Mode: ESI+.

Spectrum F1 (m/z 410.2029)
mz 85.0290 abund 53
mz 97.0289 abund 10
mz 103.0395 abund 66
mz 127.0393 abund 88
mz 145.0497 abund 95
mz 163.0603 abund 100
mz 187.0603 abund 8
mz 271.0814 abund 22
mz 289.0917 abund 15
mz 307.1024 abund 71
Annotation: Ion C17H32NO10+, likely [M+NH4]+ of C17H28O10; structure open. Likely class: Saccharolipids. Estimated probability 0.99. Elutes at 9.4 min.
Chance of each structure for C17H28O10 [M+NH4]+: C=C(C)CCOC1OC(COC(=O)CC(C)(O)CC(=O)O)C(O)C(O)C1O (in silico): 0.17; none of these: 0.83
Assigned peaks: 307.1024 C12H19O9+; 187.0603 C8H11O5+; 163.0603 C6H11O5+; 145.0497 C6H9O4+; 127.0393 C6H7O3+; 103.0395 C4H7O3+; 97.0289 C5H5O2+; 85.0290 C4H5O2+

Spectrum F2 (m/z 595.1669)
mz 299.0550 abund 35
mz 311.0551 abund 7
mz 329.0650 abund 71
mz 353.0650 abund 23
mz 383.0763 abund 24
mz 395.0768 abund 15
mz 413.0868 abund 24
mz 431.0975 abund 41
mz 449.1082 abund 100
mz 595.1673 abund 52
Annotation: The ion is C27H31O15+. Estimated probability 1.00. Elutes at 9.5 min.
Assigned peaks: 595.1673 C27H31O15+ (precursor); 449.1082 C21H21O11+; 431.0975 C21H19O10+; 413.0868 C21H17O9+; 383.0763 C20H15O8+; 311.0551 C17H11O6+; 299.0550 C16H11O6+

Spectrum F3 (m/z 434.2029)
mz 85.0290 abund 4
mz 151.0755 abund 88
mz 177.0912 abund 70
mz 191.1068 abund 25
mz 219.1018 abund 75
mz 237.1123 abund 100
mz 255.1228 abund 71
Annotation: Ion C19H32NO10+, likely [M+NH4]+ of C19H28O10; structure open. Likely class: Fatty Acyls. Estimated probability 0.99. Elutes at 9.6 min.
Assigned peaks: 255.1228 C13H19O5+; 237.1123 C13H17O4+; 219.1018 C13H15O3+; 191.1068 C12H15O2+; 177.0912 C11H13O2+; 151.0755 C9H11O2+

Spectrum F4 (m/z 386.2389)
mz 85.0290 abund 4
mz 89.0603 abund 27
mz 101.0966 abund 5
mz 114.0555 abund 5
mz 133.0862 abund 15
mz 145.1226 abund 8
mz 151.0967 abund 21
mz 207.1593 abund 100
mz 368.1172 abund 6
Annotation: Ion C16H36NO9+, likely [M+NH4]+ of C16H32O9; structure open. Likely class: Organooxygen compounds. Estimated probability 0.98. Elutes at 9.6 min.
Chance of each structure for C16H32O9 [M+NH4]+: CCCCOCCOCCOCCOC1OC(CO)C(O)C(O)C1O (in silico): 0.22; none of these: 0.78
Assigned peaks: 207.1593 C10H23O4+; 151.0967 C6H15O4+; 145.1226 C8H17O2+; 133.0862 C6H13O3+; 101.0966 C6H13O+; 89.0603 C4H9O2+

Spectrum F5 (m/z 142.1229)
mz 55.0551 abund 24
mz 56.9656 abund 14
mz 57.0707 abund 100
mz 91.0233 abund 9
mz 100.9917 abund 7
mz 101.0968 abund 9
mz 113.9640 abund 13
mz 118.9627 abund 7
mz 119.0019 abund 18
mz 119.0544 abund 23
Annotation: The ion is C8H16NO+. Estimated probability 0.99. Elutes at 9.6 min.
Assigned peaks: 101.0968 C6H13O+; 57.0707 C4H9+; 55.0551 C4H7+

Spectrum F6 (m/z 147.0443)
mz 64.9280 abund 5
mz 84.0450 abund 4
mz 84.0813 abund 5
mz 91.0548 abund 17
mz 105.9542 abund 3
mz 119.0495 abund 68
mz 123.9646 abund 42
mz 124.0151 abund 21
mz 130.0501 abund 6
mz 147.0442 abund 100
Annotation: The ion is C9H7O2+. Estimated probability 1.00. Elutes at 9.7 min.
Assigned peaks: 147.0442 C9H7O2+ (precursor); 119.0495 C8H7O+; 91.0548 C7H7+

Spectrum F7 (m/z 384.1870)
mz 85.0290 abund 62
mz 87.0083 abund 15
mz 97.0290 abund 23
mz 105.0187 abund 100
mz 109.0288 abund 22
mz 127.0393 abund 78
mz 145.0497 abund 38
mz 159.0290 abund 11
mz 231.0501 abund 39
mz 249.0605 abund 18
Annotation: Ion C15H30NO10+, likely [M+NH4]+ of C15H26O10; structure open. Likely class: Organooxygen compounds. Estimated probability 0.99. Elutes at 9.7 min.
Chance of each structure for C15H26O10 [M+NH4]+: CCCCOCCOC1OC(COC(=O)CC(=O)O)C(O)C(O)C1O (in silico): 0.19; none of these: 0.81
Assigned peaks: 159.0290 C6H7O5+; 145.0497 C6H9O4+; 127.0393 C6H7O3+; 109.0288 C6H5O2+; 105.0187 C3H5O4+; 97.0290 C5H5O2+; 87.0083 C3H3O3+; 85.0290 C4H5O2+

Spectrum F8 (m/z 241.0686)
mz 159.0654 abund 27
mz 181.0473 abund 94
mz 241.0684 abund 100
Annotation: Best structure, with high confidence: triacetin, CC(=O)OCC(COC(C)=O)OC(C)=O (C9H14O6, [M+Na]+). Likely class: Glycerolipids. Estimated probability 0.91. Elutes at 9.7 min.
Chance of each structure for C9H14O6 [M+Na]+: triacetin, CC(=O)OCC(COC(C)=O)OC(C)=O: 0.91; none of these: 0.09
Assigned peaks: 241.0684 C9H14NaO6+ (precursor); 181.0473 C7H10NaO4+; 159.0654 C7H11O4+

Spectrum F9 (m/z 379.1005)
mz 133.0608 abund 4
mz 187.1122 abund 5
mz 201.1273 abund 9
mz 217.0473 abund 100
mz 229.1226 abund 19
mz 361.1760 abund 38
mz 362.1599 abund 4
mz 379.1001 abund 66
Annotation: Ion C16H20NaO9+, likely [M+Na]+ of C16H20O9; structure open. Likely class: Organooxygen compounds. Estimated probability 0.97. Elutes at 9.8 min.
Assigned peaks: 379.1001 C16H20NaO9+ (precursor); 217.0473 C10H10NaO4+; 187.1122 C13H15O+

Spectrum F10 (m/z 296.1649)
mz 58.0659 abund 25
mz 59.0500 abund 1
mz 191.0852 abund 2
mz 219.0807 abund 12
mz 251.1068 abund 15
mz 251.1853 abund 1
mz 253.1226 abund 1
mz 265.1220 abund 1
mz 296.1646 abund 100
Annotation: Ion C19H22NO2+, likely [M]+ of C19H22NO2; structure open. Likely class: Aporphines. Estimated probability 0.98. Elutes at 9.8 min.
Chance of each structure for C19H22NO2 [M]+: COc1ccc2c(c1O)-c1cccc3c1C(C2)[N+](C)(C)CC3: 0.14; COc1cc2c3c(c1O)-c1ccccc1CC3[N+](C)(C)CC2 (in silico): 0.12; Annonamine, COc1c(O)cc2c3c1-c1ccccc1CC3[N+](C)(C)CC2: 0.08; none of these: 0.66
Assigned peaks: 296.1646 C19H22NO2+ (precursor); 253.1226 C17H17O2+; 251.1068 C17H15O2+; 219.0807 C16H11O+; 191.0852 C15H11+; 58.0659 C3H8N+

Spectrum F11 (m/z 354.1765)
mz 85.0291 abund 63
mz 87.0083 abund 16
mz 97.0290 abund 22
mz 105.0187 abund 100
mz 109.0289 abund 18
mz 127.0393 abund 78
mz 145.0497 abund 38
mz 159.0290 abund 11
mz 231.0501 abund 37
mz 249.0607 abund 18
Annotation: Ion C14H28NO9+, likely [M+NH4]+ of C14H24O9; structure open. Likely class: Fatty Acyls. Estimated probability 0.99. Elutes at 9.9 min.
Chance of each structure for C14H24O9 [M+NH4]+: CC(C)CCOC1OC(COC(=O)CC(=O)O)C(O)C(O)C1O (in silico): 0.07; CCCCCOC1OC(COC(=O)CC(=O)O)C(O)C(O)C1O (in silico): 0.05; none of these: 0.88
Assigned peaks: 159.0290 C6H7O5+; 145.0497 C6H9O4+; 127.0393 C6H7O3+; 109.0289 C6H5O2+; 105.0187 C3H5O4+; 97.0290 C5H5O2+; 87.0083 C3H3O3+; 85.0291 C4H5O2+

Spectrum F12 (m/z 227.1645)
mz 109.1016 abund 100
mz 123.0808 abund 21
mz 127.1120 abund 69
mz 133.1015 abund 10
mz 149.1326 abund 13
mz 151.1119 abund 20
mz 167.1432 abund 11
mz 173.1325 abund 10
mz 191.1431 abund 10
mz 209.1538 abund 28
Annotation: The ion is C13H23O3+. Estimated probability 1.00. Elutes at 10.0 min.
Assigned peaks: 209.1538 C13H21O2+; 191.1431 C13H19O+; 173.1325 C13H17+; 167.1432 C11H19O+; 151.1119 C10H15O+; 149.1326 C11H17+; 133.1015 C10H13+; 127.1120 C8H15O+; 123.0808 C8H11O+; 109.1016 C8H13+

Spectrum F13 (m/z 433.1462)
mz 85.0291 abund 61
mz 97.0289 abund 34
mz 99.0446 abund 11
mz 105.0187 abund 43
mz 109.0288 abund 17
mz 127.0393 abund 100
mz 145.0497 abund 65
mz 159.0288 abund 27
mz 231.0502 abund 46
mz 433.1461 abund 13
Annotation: Ion C17H25N2O11+, likely [M+NH4]+ of C17H21NO11; structure open. Likely class: Organooxygen compounds. Estimated probability 0.95. Elutes at 10.0 min.
Chance of each structure for C17H21NO11 [M+NH4]+: N#CC=C1C=CC(O)C(O)C1OC1OC(COC(=O)CC(=O)O)C(O)C(O)C1O (in silico): 0.07; O=C(O)CC(=O)OCC1OC(Oc2ccc(CC[N+](=O)[O-])cc2)C(O)C(O)C1O (in silico): 0.04; none of these: 0.89
Assigned peaks: 433.1461 C17H25N2O11+ (precursor); 231.0502 C9H11O7+; 159.0288 C6H7O5+; 145.0497 C6H9O4+; 127.0393 C6H7O3+; 109.0288 C6H5O2+; 105.0187 C3H5O4+; 99.0446 C5H7O2+; 97.0289 C5H5O2+; 85.0291 C4H5O2+

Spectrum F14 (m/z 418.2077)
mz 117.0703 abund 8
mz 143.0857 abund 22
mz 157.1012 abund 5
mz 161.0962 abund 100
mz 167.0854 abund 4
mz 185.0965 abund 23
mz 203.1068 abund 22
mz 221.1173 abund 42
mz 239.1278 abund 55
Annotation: Ion C19H32NO9+, likely [M+NH4]+ of C19H28O9; structure open. Estimated probability 0.99. Elutes at 10.1 min.
Assigned peaks: 239.1278 C13H19O4+; 221.1173 C13H17O3+; 203.1068 C13H15O2+; 185.0965 C13H13O+; 167.0854 C13H11+; 161.0962 C11H13O+; 157.1012 C12H13+; 143.0857 C11H11+; 117.0703 C9H9+

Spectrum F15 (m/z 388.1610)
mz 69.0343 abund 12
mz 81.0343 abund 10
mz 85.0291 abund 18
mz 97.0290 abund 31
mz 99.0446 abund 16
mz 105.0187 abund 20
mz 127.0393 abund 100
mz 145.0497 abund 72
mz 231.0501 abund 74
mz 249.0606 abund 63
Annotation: Ion C17H26NO9+, likely [M+NH4]+ of C17H22O9; structure open. Likely class: Organooxygen compounds. Estimated probability 0.99. Elutes at 10.2 min.
Chance of each structure for C17H22O9 [M+NH4]+: O=C(O)CC(=O)OCC1OC(OCCc2ccccc2)C(O)C(O)C1O (in silico): 0.19; none of these: 0.81
Assigned peaks: 249.0606 C9H13O8+; 231.0501 C9H11O7+; 145.0497 C6H9O4+; 127.0393 C6H7O3+; 105.0187 C3H5O4+; 99.0446 C5H7O2+; 97.0290 C5H5O2+; 85.0291 C4H5O2+; 81.0343 C5H5O+; 69.0343 C4H5O+

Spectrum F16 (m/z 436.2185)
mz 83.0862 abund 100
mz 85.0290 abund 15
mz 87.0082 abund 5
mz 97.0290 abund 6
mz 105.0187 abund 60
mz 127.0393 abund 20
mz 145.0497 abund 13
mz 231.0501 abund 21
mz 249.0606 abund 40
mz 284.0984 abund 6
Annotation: Ion C19H34NO10+, likely [M+NH4]+ of C19H30O10; structure open. Estimated probability 0.98. Elutes at 10.3 min.
Chance of each structure for C19H30O10 [M+NH4]+: CC(C)C1=C(OC2OC(COC(=O)CC(=O)O)C(O)C(O)C2O)CC(C)(O)CC1: 0.15; CC(C)C1=CC(OC2OC(COC(=O)CC(=O)O)C(O)C(O)C2O)C(C)(O)CC1: 0.15; none of these: 0.70
Assigned peaks: 284.0984 C9H18NO9+; 249.0606 C9H13O8+; 231.0501 C9H11O7+; 145.0497 C6H9O4+; 127.0393 C6H7O3+; 105.0187 C3H5O4+; 97.0290 C5H5O2+; 87.0082 C3H3O3+; 85.0290 C4H5O2+; 83.0862 C6H11+

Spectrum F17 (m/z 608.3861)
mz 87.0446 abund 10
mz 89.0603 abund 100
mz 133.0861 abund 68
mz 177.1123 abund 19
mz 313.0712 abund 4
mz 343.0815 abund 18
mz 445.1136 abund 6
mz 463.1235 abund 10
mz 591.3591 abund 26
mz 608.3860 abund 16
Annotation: C26H54O14, [M+NH4]+: HO-PEG13-OH or an isomer (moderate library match). OCCOCCOCCOCCOCCOCCOCCOCCOCCOCCOCCOCCOCCO. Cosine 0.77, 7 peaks. Elutes at 10.3 min.
Assigned peaks: 608.3860 C26H58NO14+ (precursor); 177.1123 C8H17O4+; 133.0861 C6H13O3+; 89.0603 C4H9O2+; 87.0446 C4H7O2+

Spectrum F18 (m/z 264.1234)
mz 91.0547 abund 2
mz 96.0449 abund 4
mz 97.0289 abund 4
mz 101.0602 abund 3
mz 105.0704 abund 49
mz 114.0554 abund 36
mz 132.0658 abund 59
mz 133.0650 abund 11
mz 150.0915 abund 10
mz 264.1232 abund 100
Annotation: The ion is C14H18NO4+. Estimated probability 1.00. Elutes at 10.5 min.
Assigned peaks: 264.1232 C14H18NO4+ (precursor); 150.0915 C9H12NO+; 133.0650 C9H9O+; 132.0658 C5H10NO3+; 114.0554 C5H8NO2+; 105.0704 C8H9+; 101.0602 C5H9O2+; 97.0289 C5H5O2+; 96.0449 C5H6NO+; 91.0547 C7H7+

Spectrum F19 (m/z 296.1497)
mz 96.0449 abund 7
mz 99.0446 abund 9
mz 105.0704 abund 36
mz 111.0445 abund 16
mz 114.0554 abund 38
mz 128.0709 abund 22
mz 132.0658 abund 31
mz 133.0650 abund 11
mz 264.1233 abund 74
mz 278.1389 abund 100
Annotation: Ion C15H22NO5+, likely [M+H]+ of C15H21NO5; structure open. Likely class: Organooxygen compounds. Estimated probability 0.99. Elutes at 10.5 min.
Assigned peaks: 278.1389 C15H20NO4+; 264.1233 C14H18NO4+; 133.0650 C9H9O+; 132.0658 C5H10NO3+; 128.0709 C6H10NO2+; 114.0554 C5H8NO2+; 111.0445 C6H7O2+; 105.0704 C8H9+; 99.0446 C5H7O2+; 96.0449 C5H6NO+

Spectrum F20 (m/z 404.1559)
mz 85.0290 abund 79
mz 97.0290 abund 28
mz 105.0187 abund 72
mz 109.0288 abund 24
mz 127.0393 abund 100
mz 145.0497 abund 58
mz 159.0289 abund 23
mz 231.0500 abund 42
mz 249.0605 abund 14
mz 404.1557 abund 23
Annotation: Ion C17H26NO10+, likely [M+NH4]+ of C17H22O10; structure open. Estimated probability 1.00. Elutes at 10.5 min.
Chance of each structure for C17H22O10 [M+NH4]+: O=C(O)CC(=O)OCC1OC(OCCc2ccc(O)cc2)C(O)C(O)C1O: 0.15; O=C(O)CC(=O)OCC1OC(Oc2ccc(CCO)cc2)C(O)C(O)C1O (in silico): 0.05; none of these: 0.80
Assigned peaks: 404.1557 C17H26NO10+ (precursor); 249.0605 C9H13O8+; 231.0500 C9H11O7+; 159.0289 C6H7O5+; 145.0497 C6H9O4+; 127.0393 C6H7O3+; 109.0288 C6H5O2+; 105.0187 C3H5O4+; 97.0290 C5H5O2+; 85.0290 C4H5O2+

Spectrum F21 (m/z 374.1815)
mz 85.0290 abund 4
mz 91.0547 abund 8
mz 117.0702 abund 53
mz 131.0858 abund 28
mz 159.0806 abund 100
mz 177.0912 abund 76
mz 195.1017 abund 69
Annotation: Ion C17H28NO8+, likely [M+NH4]+ of C17H24O8; structure open. Likely class: Fatty Acyls. Estimated probability 1.00. Elutes at 10.6 min.
Chance of each structure for C17H24O8 [M+NH4]+: Benzenepentanoic acid, beta-(hexopyranosyloxy)-, O=C(O)CC(CCc1ccccc1)OC1OC(CO)C(O)C(O)C1O: 0.11; none of these: 0.89
Assigned peaks: 195.1017 C11H15O3+; 177.0912 C11H13O2+; 159.0806 C11H11O+; 131.0858 C10H11+; 117.0702 C9H9+; 91.0547 C7H7+

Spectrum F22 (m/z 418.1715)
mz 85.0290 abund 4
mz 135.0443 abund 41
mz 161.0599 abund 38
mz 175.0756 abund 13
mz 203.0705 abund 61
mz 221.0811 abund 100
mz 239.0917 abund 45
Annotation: Ion C18H28NO10+, likely [M+NH4]+ of C18H24O10; structure open. Likely class: Fatty Acyls. Estimated probability 0.99. Elutes at 10.6 min.
Assigned peaks: 239.0917 C12H15O5+; 221.0811 C12H13O4+; 203.0705 C12H11O3+; 175.0756 C11H11O2+; 161.0599 C10H9O2+; 135.0443 C8H7O2+

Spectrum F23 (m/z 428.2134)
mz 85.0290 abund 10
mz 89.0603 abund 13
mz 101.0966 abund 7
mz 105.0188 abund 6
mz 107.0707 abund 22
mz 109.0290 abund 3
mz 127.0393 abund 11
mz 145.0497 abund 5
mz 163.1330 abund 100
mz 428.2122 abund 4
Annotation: Ion C17H34NO11+, likely [M+NH4]+ of C17H30O11; structure open. Likely class: Organooxygen compounds. Estimated probability 1.00. Elutes at 10.7 min.
Chance of each structure for C17H30O11 [M+NH4]+: CCCCOCCOCCOC1OC(COC(=O)CC(=O)O)C(O)C(O)C1O (in silico): 0.22; none of these: 0.78
Assigned peaks: 428.2122 C17H34NO11+ (precursor); 163.1330 C8H19O3+; 145.0497 C6H9O4+; 127.0393 C6H7O3+; 107.0707 C4H11O3+; 105.0188 C3H5O4+; 101.0966 C6H13O+; 89.0603 C4H9O2+; 85.0290 C4H5O2+

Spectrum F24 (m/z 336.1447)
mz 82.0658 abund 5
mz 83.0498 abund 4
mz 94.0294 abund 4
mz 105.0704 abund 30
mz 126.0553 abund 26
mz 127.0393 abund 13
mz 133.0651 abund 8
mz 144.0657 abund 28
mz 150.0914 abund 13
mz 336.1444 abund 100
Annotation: The ion is C17H22NO6+. Estimated probability 0.98. Elutes at 10.7 min.
Assigned peaks: 336.1444 C17H22NO6+ (precursor); 150.0914 C9H12NO+; 144.0657 C6H10NO3+; 133.0651 C9H9O+; 127.0393 C6H7O3+; 126.0553 C6H8NO2+; 105.0704 C8H9+; 94.0294 C5H4NO+; 83.0498 C5H7O+; 82.0658 C5H8N+

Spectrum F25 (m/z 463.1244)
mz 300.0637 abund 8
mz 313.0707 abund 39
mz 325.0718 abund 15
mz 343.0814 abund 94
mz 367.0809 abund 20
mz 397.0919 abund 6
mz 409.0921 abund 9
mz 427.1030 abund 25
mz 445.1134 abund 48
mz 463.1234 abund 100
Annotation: The ion is C22H23O11+. Likely class: Flavonoids. Estimated probability 1.00. Elutes at 10.7 min.
Assigned peaks: 463.1234 C22H23O11+ (precursor); 445.1134 C22H21O10+; 427.1030 C22H19O9+; 409.0921 C22H17O8+; 397.0919 C21H17O8+; 367.0809 C20H15O7+; 343.0814 C18H15O7+; 325.0718 C18H13O6+; 313.0707 C17H13O6+

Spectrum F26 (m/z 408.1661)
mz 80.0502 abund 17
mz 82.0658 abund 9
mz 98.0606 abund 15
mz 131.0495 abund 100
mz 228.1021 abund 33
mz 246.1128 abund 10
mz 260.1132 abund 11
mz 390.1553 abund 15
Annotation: Ion C20H26NO8+, likely [M+H]+ of C20H25NO8; structure open. Likely class: Cinnamic acids and derivatives. Estimated probability 0.98. Elutes at 10.8 min.
Assigned peaks: 390.1553 C20H24NO7+; 260.1132 C11H18NO6+; 246.1128 C14H16NO3+; 228.1021 C14H14NO2+; 131.0495 C9H7O+; 98.0606 C5H8NO+; 82.0658 C5H8N+; 80.0502 C5H6N+

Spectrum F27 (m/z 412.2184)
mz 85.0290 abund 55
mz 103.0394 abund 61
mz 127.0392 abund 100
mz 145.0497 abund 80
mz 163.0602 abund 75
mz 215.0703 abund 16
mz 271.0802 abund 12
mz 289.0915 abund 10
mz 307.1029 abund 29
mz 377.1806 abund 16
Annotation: Ion C17H34NO10+, likely [M+NH4]+ of C17H30O10; structure open. Likely class: Saccharolipids. Estimated probability 0.98. Elutes at 10.8 min.
Chance of each structure for C17H30O10 [M+NH4]+: CCCC(C)OC1OC(COC(=O)CC(C)(O)CC(=O)O)C(O)C(O)C1O: 0.16; CC(C)CCOC1OC(COC(=O)CC(C)(O)CC(=O)O)C(O)C(O)C1O (in silico): 0.03; none of these: 0.81
Assigned peaks: 377.1806 C17H29O9+; 215.0703 C13H11O3+; 163.0602 C6H11O5+; 145.0497 C6H9O4+; 127.0392 C6H7O3+; 103.0394 C4H7O3+; 85.0290 C4H5O2+

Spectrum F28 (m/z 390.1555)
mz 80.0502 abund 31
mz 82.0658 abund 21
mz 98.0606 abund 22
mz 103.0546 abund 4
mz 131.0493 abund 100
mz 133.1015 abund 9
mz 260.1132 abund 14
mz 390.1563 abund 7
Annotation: The ion is C20H24NO7+. Estimated probability 0.96. Elutes at 10.8 min.
Assigned peaks: 390.1563 C20H24NO7+ (precursor); 260.1132 C11H18NO6+; 133.1015 C10H13+; 131.0493 C9H7O+; 98.0606 C5H8NO+; 82.0658 C5H8N+; 80.0502 C5H6N+

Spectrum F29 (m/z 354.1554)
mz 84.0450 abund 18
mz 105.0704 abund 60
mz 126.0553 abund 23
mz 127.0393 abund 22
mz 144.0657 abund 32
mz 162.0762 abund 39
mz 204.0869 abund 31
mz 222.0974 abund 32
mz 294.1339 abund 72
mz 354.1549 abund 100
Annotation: The ion is C17H24NO7+. Estimated probability 0.95. Elutes at 10.9 min.
Assigned peaks: 354.1549 C17H24NO7+ (precursor); 294.1339 C15H20NO5+; 222.0974 C8H16NO6+; 204.0869 C8H14NO5+; 162.0762 C6H12NO4+; 144.0657 C6H10NO3+; 127.0393 C6H7O3+; 126.0553 C6H8NO2+; 105.0704 C8H9+; 84.0450 C4H6NO+

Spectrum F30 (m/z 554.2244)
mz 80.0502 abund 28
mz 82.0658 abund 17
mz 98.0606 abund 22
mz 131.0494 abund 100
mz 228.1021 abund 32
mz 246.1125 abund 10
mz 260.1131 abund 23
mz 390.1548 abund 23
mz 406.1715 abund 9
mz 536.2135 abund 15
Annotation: The ion is C26H36NO12+. Estimated probability 0.99. Elutes at 10.9 min.
Assigned peaks: 536.2135 C26H34NO11+; 406.1715 C17H28NO10+; 390.1548 C20H24NO7+; 260.1131 C11H18NO6+; 246.1125 C14H16NO3+; 228.1021 C14H14NO2+; 131.0494 C9H7O+; 98.0606 C5H8NO+; 82.0658 C5H8N+; 80.0502 C5H6N+

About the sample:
Organism: Piper methysticum
Instrument: Q Exactive
Material: leaf
Strain: Issa
Study: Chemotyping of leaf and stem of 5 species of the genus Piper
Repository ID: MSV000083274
